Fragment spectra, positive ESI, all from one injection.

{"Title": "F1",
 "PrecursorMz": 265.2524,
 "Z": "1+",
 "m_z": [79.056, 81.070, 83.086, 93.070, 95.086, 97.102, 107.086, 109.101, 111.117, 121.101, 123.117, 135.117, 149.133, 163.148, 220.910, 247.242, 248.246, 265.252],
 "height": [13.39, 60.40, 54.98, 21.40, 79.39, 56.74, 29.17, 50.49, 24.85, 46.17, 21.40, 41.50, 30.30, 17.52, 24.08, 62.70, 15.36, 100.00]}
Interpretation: Composition C18H33O+; not identified further. Class: Fatty Acyls. Estimated probability 1.00. Elutes at 409 s.
Peaks: 79.056: C6H7+ | 81.070: C6H9+ | 83.086: C6H11+ | 93.070: C7H9+ | 95.086: C7H11+ | 97.102: C7H13+ | 107.086: C8H11+ | 109.101: C8H13+ | 111.117: C8H15+ | 121.101: C9H13+ | 123.117: C9H15+ | 135.117: C10H15+ | 149.133: C11H17+ | 163.148: C12H19+ | 247.242: C18H31+ (loss of H2O) | 265.252: C18H33O+ precursor

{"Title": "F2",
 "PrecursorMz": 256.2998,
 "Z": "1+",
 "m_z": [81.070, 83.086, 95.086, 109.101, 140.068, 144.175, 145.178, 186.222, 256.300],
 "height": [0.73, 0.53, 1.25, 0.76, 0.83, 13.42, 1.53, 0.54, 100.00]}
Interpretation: Composition C17H38N+; not identified further. Class: Organonitrogen compounds. Estimated probability 1.00. Elutes at 411 s.
Peaks: 144.175: C9H22N+ | 186.222: C12H28N+ (loss of C5H10) | 256.300: C17H38N+ precursor

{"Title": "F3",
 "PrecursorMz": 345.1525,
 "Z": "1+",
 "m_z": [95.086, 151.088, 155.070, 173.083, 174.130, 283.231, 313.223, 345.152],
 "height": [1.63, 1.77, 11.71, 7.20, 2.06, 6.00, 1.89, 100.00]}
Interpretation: Composition C14H26NaO8+; not identified further. Class: Fatty Acyls. Another ion of the same compound would help confirm this. Estimated probability 0.96. Elutes at 413 s.
Peaks: 95.086: C7H11+ | 173.083: C8H13O4+ | 345.152: C14H26NaO8+ precursor

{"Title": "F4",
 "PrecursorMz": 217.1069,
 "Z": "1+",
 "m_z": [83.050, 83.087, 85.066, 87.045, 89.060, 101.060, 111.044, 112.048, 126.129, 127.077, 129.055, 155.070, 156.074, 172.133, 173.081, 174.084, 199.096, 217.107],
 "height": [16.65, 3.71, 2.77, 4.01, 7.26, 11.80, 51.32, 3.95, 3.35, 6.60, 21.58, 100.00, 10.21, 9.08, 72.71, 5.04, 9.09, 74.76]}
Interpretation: Composition C10H17O5+; not identified further. Estimated probability 0.99. Elutes at 414 s.
Peaks: 83.050: C5H7O+ | 87.045: C4H7O2+ | 89.060: C4H9O2+ | 101.060: C5H9O2+ | 111.044: C6H7O2+ | 127.077: C7H11O2+ (loss of C3H6O3) | 129.055: C6H9O3+ (loss of C4H8O2) | 155.070: C8H11O3+ (loss of C2H6O2) | 173.081: C8H13O4+ (loss of C2H4O) | 199.096: C10H15O4+ (loss of H2O) | 217.107: C10H17O5+ precursor

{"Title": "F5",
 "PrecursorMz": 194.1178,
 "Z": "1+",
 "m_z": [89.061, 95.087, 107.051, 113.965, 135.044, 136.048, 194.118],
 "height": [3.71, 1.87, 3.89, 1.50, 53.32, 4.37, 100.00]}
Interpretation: Composition C11H16NO2+; not identified further. Estimated probability 0.99. Elutes at 414 s.
Peaks: 107.051: C7H7O+ (loss of C4H9NO) | 135.044: C8H7O2+ (loss of C3H9N) | 194.118: C11H16NO2+ precursor

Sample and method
Organism or sample type: Homo sapiens
MS platform: Q Exactive
Study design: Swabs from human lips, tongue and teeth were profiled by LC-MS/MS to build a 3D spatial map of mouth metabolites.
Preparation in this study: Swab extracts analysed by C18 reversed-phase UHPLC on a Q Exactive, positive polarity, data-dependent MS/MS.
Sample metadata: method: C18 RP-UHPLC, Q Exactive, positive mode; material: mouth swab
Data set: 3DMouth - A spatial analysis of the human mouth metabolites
Keywords: Human, Swab, Mouth, Teeth
